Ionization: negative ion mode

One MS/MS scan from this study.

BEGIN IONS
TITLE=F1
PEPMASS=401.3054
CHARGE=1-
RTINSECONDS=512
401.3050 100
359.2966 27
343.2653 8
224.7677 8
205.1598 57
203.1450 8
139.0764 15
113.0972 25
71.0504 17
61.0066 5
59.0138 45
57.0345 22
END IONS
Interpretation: C26H41O3-; most likely C26H42O3 as [M-H]-. No structure assigned.
Annotated peaks: m/z 57.0345 C3H5O-; m/z 59.0138 C2H3O2-; m/z 71.0504 C4H7O-; m/z 113.0972 C7H13O-; m/z 139.0764 C8H11O2-; m/z 205.1598 C14H21O-; m/z 401.3050 C26H41O3- precursor
Chance of each structure for C26H42O3 [M-H]-: CCCC(CC1CCC(C(C)C)=CC=C(C)CC(=O)C1)C(CC)C(=O)CC(C)=O (in silico) 8%; C=CC1(C)CC(O)C2(C)C(C)CCC3(CC(=CCC(C)(C)C)C(=O)C32)C(C)C1O 4%; other 88%
